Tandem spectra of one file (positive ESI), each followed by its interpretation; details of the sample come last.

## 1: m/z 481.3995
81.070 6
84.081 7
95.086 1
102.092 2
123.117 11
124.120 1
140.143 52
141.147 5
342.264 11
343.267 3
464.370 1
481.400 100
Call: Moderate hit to Bis(2,2,6,6-tetramethyl-4-piperidyl)sebacate, CC1(C)CC(OC(=O)CCCCCCCCC(=O)OC2CC(C)(C)NC(C)(C)C2)CC(C)(C)N1; C28H52N2O4 as [M+H]+. The formula is firmer than the structure. (Fatty Acyls). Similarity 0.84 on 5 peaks. RT 193 s.
Assigned peaks: 481.400: precursor; 342.264: C19H36NO4+; 140.143: C9H18N+; 84.081: C5H10N+; 81.070: C6H9+

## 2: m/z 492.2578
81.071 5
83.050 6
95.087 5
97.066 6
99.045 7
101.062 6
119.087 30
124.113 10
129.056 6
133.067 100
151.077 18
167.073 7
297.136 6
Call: Unassigned. RT 256 s.

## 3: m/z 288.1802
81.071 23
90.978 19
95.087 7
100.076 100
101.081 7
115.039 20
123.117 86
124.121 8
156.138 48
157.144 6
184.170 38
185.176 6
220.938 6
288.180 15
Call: Ion C14H26NO5+, likely [M+H]+ of C14H25NO5; structure open. RT 174 s.
Assigned peaks: 288.180: precursor; 184.170: C11H22NO+; 156.138: C9H18NO+; 115.039: C5H7O3+; 100.076: C5H10NO+
Candidates for C14H25NO5 [M+H]+, with the chance of each: COC(=O)CCC(=O)OC1CC(C)(C)N(O)C(C)(C)C1: 0.08; CC1(C)CC(OC(=O)CCCC(=O)O)CC(C)(C)N1O (in silico): 0.06; CC(CC(=O)O)C(=O)OC1CC(C)(C)N(O)C(C)(C)C1: 0.05; none of these: 0.81

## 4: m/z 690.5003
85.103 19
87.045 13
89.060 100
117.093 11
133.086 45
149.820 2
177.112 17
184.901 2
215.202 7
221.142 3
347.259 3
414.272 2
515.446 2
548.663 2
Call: Ion C33H72NO13+, likely [M+NH4]+ of C33H68O13; structure open. Likely class: Organooxygen compounds. RT 303 s.
Assigned peaks: 215.202: C13H27O2+; 177.112: C8H17O4+; 133.086: C6H13O3+; 89.060: C4H9O2+
Candidates for C33H68O13 [M+NH4]+, with the chance of each: CCCCCCCCCOCCOCCOCCOCCOCCOCCOCCOCCOCCOCCOCCOCCO: 0.53; none of these: 0.47

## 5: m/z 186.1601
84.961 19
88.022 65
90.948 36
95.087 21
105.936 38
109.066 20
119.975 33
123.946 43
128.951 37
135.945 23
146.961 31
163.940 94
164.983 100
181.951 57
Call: Not annotated. RT 75 s.

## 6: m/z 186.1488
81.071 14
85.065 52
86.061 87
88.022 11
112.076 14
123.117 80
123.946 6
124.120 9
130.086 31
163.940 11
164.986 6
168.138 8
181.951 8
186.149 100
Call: The ion is C10H20NO2+. RT 111 s.
Assigned peaks: 186.149: precursor; 168.138: C10H18NO+ (loss of H2O); 130.086: C6H12NO2+ (loss of C4H8); 112.076: C6H10NO+ (loss of C4H10O); 86.061: C4H8NO+; 85.065: C5H9O+; 81.071: C6H9+

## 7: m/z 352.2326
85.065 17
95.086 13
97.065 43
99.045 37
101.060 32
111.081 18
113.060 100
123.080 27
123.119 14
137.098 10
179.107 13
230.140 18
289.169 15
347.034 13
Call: Ion C16H34NO7+, likely [M+NH4]+ of C16H30O7; structure open. RT 168 s.
Assigned peaks: 179.107: C11H15O2+; 123.080: C8H11O+; 113.060: C6H9O2+; 111.081: C7H11O+; 101.060: C5H9O2+; 99.045: C5H7O2+; 97.065: C6H9O+; 95.086: C7H11+; 85.065: C5H9O+

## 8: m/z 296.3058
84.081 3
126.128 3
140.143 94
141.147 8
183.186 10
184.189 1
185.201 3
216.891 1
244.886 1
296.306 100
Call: The ion is C18H38N3+. RT 38 s.
Assigned peaks: 296.306: precursor; 183.186: C11H23N2+; 140.143: C9H18N+

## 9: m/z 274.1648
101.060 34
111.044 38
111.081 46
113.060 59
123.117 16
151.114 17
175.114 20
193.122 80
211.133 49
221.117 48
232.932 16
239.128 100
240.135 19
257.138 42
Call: The ion is C13H24NO5+. RT 158 s.
Assigned peaks: 257.138: C13H21O5+ (loss of NH3); 240.135: C13H20O4+•; 239.128: C13H19O4+ (loss of H2O + NH3); 221.117: C13H17O3+ (loss of 2 H2O + NH3); 211.133: C12H19O3+ (loss of CH5NO2); 193.122: C12H17O2+ (loss of CH7NO3); 113.060: C6H9O2+; 111.081: C7H11O+; 111.044: C6H7O2+; 101.060: C5H9O2+

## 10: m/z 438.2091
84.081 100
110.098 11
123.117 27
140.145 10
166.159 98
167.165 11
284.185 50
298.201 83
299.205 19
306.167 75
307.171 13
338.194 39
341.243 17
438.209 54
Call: Ion C20H33NNaO8+, likely [M+Na]+ of C20H33NO8; structure open. RT 134 s.
Assigned peaks: 438.209: precursor; 338.194: C16H29NNaO5+; 306.167: C15H25NNaO4+; 166.159: C11H20N+; 84.081: C5H10N+

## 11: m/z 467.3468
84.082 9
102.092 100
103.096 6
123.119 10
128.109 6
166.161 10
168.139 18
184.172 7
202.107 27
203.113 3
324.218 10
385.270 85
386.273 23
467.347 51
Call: The ion is C26H47N2O5+. This ion alone may not settle the call. RT 109 s.
Assigned peaks: 467.347: precursor; 385.270: C20H37N2O5+ (loss of C6H10); 324.218: C18H30NO4+; 202.107: C9H16NO4+; 168.139: C10H18NO+; 102.092: C5H12NO+

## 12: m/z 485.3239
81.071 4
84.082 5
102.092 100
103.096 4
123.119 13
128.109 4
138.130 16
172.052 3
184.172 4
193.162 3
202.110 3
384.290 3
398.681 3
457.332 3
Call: No confident match or formula. RT 216 s.

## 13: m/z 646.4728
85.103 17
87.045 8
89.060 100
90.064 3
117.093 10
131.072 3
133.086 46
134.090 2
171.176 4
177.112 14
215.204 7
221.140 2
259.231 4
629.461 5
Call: Ion C31H68NO12+, likely [M+NH4]+ of C31H64O12; structure open. Likely class: Organooxygen compounds. RT 303 s.
Assigned peaks: 177.112: C8H17O4+; 171.176: C11H23O+; 133.086: C6H13O3+; 89.060: C4H9O2+; 87.045: C4H7O2+
Candidates for C31H64O12 [M+NH4]+, with the chance of each: CCCCCCCCCOCCOCCOCCOCCOCCOCCOCCOCCOCCOCCOCCO: 0.45; none of these: 0.55

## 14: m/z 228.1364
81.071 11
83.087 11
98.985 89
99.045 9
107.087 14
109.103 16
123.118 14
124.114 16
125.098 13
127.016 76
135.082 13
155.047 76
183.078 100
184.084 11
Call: Ion C8H23NO4P+, likely [M+NH4]+ of C8H19O4P; structure open. Likely class: Organic phosphoric acids and derivatives. RT 168 s.
Assigned peaks: 183.078: C6H16O4P+ (loss of C2H7N); 155.047: C4H12O4P+ (loss of C4H11N); 127.016: C2H8O4P+; 98.985: H4O4P+; 81.071: C6H9+
Candidates for C8H19O4P [M+NH4]+, with the chance of each: butyl diethyl phosphate, CCCCOP(=O)(OCC)OCC: 0.40; diethyl 2-methylpropyl phosphate, CCOP(=O)(OCC)OCC(C)C: 0.03; none of these: 0.57

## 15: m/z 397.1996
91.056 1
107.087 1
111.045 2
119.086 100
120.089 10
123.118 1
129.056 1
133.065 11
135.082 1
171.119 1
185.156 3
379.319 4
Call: The ion is C24H29O5+. RT 295 s.
Assigned peaks: 133.065: C9H9O+; 119.086: C9H11+
Candidates for C24H30O6 [M+H-H2O]+, with the chance of each: Dimethyldibenzylidene sorbitol, Cc1ccc(C2OC3COC(c4ccc(C)c(C)c4)OC3C(C(O)CO)O2)cc1C: 0.21; Cc1ccc(C)c(C2OC3COC(c4cc(C)ccc4C)OC3C(C(O)CO)O2)c1: 0.07; none of these: 0.72

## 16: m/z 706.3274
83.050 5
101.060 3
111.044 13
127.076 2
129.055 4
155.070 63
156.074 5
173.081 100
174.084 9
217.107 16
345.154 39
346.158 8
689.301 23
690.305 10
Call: Ion C32H52NO16+, likely [M+NH4]+ of C32H48O16; structure open. RT 298 s.
Assigned peaks: 689.301: C32H49O16+ (loss of NH3); 345.154: C16H25O8+; 217.107: C10H17O5+; 173.081: C8H13O4+; 155.070: C8H11O3+; 111.044: C6H7O2+; 83.050: C5H7O+
Candidates for C32H48O16 [M+NH4]+, with the chance of each: O=C1CCCCC(=O)OCCOC(=O)CCCCC(=O)OCCOC(=O)CCCCC(=O)OCCOC(=O)CCCCC(=O)OCCO1 (in silico): 0.16; CC1CC(=O)OC(C)CC(=O)OC(C)CC(=O)OC(C)CC(=O)OC(C)CC(=O)OC(C)CC(=O)OC(C)CC(=O)OC(C)CC(=O)O1: 0.03; none of these: 0.81

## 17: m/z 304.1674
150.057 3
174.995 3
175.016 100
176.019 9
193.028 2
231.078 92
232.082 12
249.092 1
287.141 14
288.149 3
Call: Ion C14H27NO4P+, likely [M+NH4]+ of C14H23O4P; structure open. RT 238 s.
Assigned peaks: 287.141: C14H24O4P+ (loss of NH3); 231.078: C10H16O4P+ (loss of C4H11N); 175.016: C6H8O4P+
Candidates for C14H23O4P [M+NH4]+, with the chance of each: dibutyl phenyl phosphate, CCCCOP(=O)(OCCCC)Oc1ccccc1: 0.10; (2,4-ditert-butylphenyl) dihydrogen phosphate, CC(C)(C)c1ccc(OP(=O)(O)O)c(C(C)(C)C)c1: 0.09; (3,5-ditert-butylphenyl) dihydrogen phosphate, CC(C)(C)c1cc(OP(=O)(O)O)cc(C(C)(C)C)c1: 0.05; none of these: 0.76

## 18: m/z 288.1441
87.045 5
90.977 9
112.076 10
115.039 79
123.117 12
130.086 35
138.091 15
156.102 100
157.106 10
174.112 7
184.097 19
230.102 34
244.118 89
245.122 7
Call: The ion is C13H22NO6+. RT 151 s.
Assigned peaks: 244.118: C11H18NO5+ (loss of C2H4O); 230.102: C10H16NO5+ (loss of C3H6O); 184.097: C9H14NO3+; 174.112: C8H16NO3+; 156.102: C8H14NO2+; 138.091: C8H12NO+; 130.086: C6H12NO2+; 115.039: C5H7O3+; 112.076: C6H10NO+; 87.045: C4H7O2+

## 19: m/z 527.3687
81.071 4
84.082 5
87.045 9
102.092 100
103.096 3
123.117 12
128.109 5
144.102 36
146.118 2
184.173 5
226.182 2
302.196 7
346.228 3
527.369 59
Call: Ion C28H51N2O7+, likely [M+H]+ of C28H50N2O7; structure open. RT 113 s.
Assigned peaks: 527.369: precursor; 302.196: C15H28NO5+; 144.102: C7H14NO2+; 102.092: C5H12NO+; 87.045: C4H7O2+
Candidates for C28H50N2O7 [M+H]+, with the chance of each: CC(=O)OCCN1C(C)(C)CC(OC(=O)CCC(=O)OC2CC(C)(C)N(CCO)C(C)(C)C2)CC1(C)C (in silico): 0.13; none of these: 0.87

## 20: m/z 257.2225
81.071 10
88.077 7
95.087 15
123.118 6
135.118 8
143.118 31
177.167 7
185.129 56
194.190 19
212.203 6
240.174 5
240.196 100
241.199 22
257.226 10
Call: The ion is C14H29N2O2+. RT 213 s.
Assigned peaks: 240.196: C14H26NO2+ (loss of NH3); 194.190: C13H24N+ (loss of CH5NO2); 185.129: C9H17N2O2+ (loss of C5H12); 143.118: C7H15N2O+; 135.118: C10H15+; 81.071: C6H9+
Candidates, with the chance of each: 13-cyanotridecanoic acid, N#CCCCCCCCCCCCCC(=O)O as [M+NH4]+: 0.18; tetradecanediamide, NC(=O)CCCCCCCCCCCCC(N)=O as [M+H]+: 0.07; none of these: 0.75

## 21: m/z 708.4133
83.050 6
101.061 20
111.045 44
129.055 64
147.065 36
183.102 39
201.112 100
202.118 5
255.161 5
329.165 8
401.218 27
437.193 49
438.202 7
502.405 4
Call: The ion is C34H62NO14+. RT 293 s.
Assigned peaks: 437.193: C18H31NO11+•; 401.218: C20H33O8+; 201.112: C10H17O4+; 183.102: C10H15O3+; 147.065: C6H11O4+; 129.055: C6H9O3+; 111.045: C6H7O2+; 83.050: C5H7O+

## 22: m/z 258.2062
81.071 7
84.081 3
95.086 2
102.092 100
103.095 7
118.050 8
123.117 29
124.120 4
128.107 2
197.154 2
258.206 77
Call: Ion C14H28NO3+, likely [M+H]+ of C14H27NO3; structure open. RT 102 s.
Assigned peaks: 258.206: precursor; 118.050: C4H8NO3+; 102.092: C5H12NO+; 81.071: C6H9+
Candidates for C14H27NO3 [M+H]+, with the chance of each: CCC(=O)OC1CC(C)(C)N(CCO)C(C)(C)C1 (in silico): 0.06; CCOC(=O)C1CC(C)(C)N(CCO)C(C)(C)C1: 0.06; none of these: 0.88

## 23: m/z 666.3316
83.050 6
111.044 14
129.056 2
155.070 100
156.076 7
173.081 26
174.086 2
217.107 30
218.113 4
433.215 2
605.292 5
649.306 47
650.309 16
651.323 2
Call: Ion C30H52NO15+, likely [M+NH4]+ of C30H48O15; structure open. Likely class: Carboxylic acids and derivatives. RT 273 s.
Assigned peaks: 649.306: C30H49O15+ (loss of NH3); 217.107: C10H17O5+; 173.081: C8H13O4+; 155.070: C8H11O3+; 111.044: C6H7O2+
Candidates for C30H48O15 [M+NH4]+, with the chance of each: O=C1CCCCC(=O)OCCOCCOC(=O)CCCCC(=O)OCCOCCOC(=O)CCCCC(=O)OCCOCCO1 (in silico): 0.21; none of these: 0.79

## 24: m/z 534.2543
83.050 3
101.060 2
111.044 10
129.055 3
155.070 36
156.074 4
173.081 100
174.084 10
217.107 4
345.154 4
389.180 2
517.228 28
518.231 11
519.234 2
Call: Ion C24H40NO12+, likely [M+NH4]+ of C24H36O12; structure open. RT 273 s.
Assigned peaks: 517.228: C24H37O12+ (loss of NH3); 217.107: C10H17O5+; 173.081: C8H13O4+; 155.070: C8H11O3+; 111.044: C6H7O2+
Candidates for C24H36O12 [M+NH4]+, with the chance of each: O=C1CCCCC(=O)OCCOC(=O)CCCCC(=O)OCCOC(=O)CCCCC(=O)OCCO1 (in silico): 0.22; none of these: 0.78

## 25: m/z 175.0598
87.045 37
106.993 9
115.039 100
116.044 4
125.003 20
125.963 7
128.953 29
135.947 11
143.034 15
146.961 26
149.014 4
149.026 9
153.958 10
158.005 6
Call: Ion C7H11O5+, likely [M+H]+ of C7H10O5; structure open. RT 97 s.
Assigned peaks: 143.034: C6H7O4+ (loss of CH4O); 115.039: C5H7O3+ (loss of C2H4O2); 87.045: C4H7O2+ (loss of C3H4O3)
Candidates for C7H10O5 [M+H]+, with the chance of each: Dimethyl 2-oxoglutarate, COC(=O)CCC(=O)C(=O)OC: 0.36; none of these: 0.64

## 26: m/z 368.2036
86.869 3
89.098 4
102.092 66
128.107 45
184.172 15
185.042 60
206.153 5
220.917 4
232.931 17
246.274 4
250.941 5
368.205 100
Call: Ion C17H31NNaO6+, likely [M+Na]+ of C17H31NO6; structure open. This ion alone may not settle the call. RT 69 s.
Assigned peaks: 368.205: precursor; 206.153: C11H21NNaO+; 185.042: C6H10NaO5+; 128.107: C7H14NO+; 102.092: C5H12NO+

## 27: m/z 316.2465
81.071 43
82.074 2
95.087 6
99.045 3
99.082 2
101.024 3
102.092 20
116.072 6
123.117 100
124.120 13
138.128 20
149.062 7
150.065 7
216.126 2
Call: The ion is C17H34NO4+. RT 235 s.
Assigned peaks: 81.071: C6H9+

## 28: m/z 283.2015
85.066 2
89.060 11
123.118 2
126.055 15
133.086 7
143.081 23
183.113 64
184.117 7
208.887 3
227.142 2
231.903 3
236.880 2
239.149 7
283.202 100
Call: Ion C15H27N2O3+, likely [M+H]+ of C15H26N2O3; structure open. RT 33 s.
Assigned peaks: 283.202: precursor; 183.113: C9H15N2O2+; 143.081: C6H11N2O2+; 126.055: C6H8NO2+
Candidates for C15H26N2O3 [M+H]+, with the chance of each: CC1(C)CC(O)CC(C)(C)N1CCN1C(=O)CCC1=O (in silico): 0.14; none of these: 0.86

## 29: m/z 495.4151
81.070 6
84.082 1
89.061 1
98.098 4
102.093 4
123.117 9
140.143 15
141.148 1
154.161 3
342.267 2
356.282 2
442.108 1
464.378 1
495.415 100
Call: Ion C29H55N2O4+, likely [M+H]+ of C29H54N2O4; structure open. Likely class: Fatty Acyls. RT 194 s.
Assigned peaks: 495.415: precursor; 356.282: C20H38NO4+; 140.143: C9H18N+; 84.082: C5H10N+; 81.070: C6H9+
Candidates for C29H54N2O4 [M+H]+, with the chance of each: CC1(C)CC(COC(=O)CCCCCCCCC(=O)OC2CC(C)(C)NC(C)(C)C2)CC(C)(C)N1: 0.17; CC1(C)CCC(OC(=O)CCCCCCCCC(=O)OC2CC(C)(C)NC(C)(C)C2)CC(C)(C)N1: 0.17; bis(2,2,6,6-tetramethylpiperidin-4-yl) 2-methyldecanedioate, CC(CCCCCCCC(=O)OC1CC(C)(C)NC(C)(C)C1)C(=O)OC1CC(C)(C)NC(C)(C)C1: 0.08; CC1C(OC(=O)CCCCCCCCC(=O)OC2CC(C)(C)NC(C)(C)C2)CC(C)(C)NC1(C)C: 0.03; none of these: 0.55

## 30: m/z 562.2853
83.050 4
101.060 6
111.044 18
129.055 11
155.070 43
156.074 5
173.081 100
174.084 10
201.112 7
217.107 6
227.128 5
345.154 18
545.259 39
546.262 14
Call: Ion C26H44NO12+, likely [M+NH4]+ of C26H40O12; structure open. RT 293 s.
Assigned peaks: 545.259: C26H41O12+ (loss of NH3); 345.154: C16H25O8+; 227.128: C12H19O4+; 217.107: C10H17O5+; 201.112: C10H17O4+; 173.081: C8H13O4+; 155.070: C8H11O3+; 129.055: C6H9O3+; 111.044: C6H7O2+; 101.060: C5H9O2+; 83.050: C5H7O+

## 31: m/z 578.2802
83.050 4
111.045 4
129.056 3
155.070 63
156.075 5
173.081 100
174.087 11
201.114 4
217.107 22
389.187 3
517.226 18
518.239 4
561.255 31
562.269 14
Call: Ion C26H44NO13+, likely [M+NH4]+ of C26H40O13; structure open. Likely class: Carboxylic acids and derivatives. RT 274 s.
Assigned peaks: 561.255: C26H41O13+ (loss of NH3); 217.107: C10H17O5+; 173.081: C8H13O4+; 155.070: C8H11O3+

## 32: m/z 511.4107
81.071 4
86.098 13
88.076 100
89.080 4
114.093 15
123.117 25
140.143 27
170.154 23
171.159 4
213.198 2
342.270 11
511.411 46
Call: Ion C29H55N2O5+, likely [M+H]+ of C29H54N2O5; structure open. Likely class: Fatty Acyls. RT 202 s.
Assigned peaks: 511.411: precursor; 170.154: C10H20NO+; 140.143: C9H18N+; 88.076: C4H10NO+
Candidates for C29H54N2O5 [M+H]+, with the chance of each: CON1C(C)(C)CC(OC(=O)CCCCCCCCC(=O)OC2CC(C)(C)NC(C)(C)C2)CC1(C)C: 0.48; none of these: 0.52

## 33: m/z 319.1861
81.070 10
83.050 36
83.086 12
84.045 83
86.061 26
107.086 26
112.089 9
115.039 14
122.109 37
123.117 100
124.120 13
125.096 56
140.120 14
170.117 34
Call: Ion C14H27N2O6+, likely [M+NH4]+ of C14H23NO6; structure open. Likely class: Fatty Acyls. This ion alone may not settle the call. RT 297 s.
Assigned peaks: 170.117: C9H16NO2+; 125.096: C8H13O+; 115.039: C5H7O3+; 107.086: C8H11+; 86.061: C4H8NO+; 84.045: C4H6NO+; 83.086: C6H11+; 83.050: C5H7O+; 81.070: C6H9+

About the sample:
Listed for the study as a whole: Homo sapiens, environmental samples
Acquired on: Orbitrap (Q-Exactive)
Preparation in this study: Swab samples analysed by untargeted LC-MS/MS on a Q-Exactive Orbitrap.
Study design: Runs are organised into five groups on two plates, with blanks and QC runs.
Run details: material: swab
MassIVE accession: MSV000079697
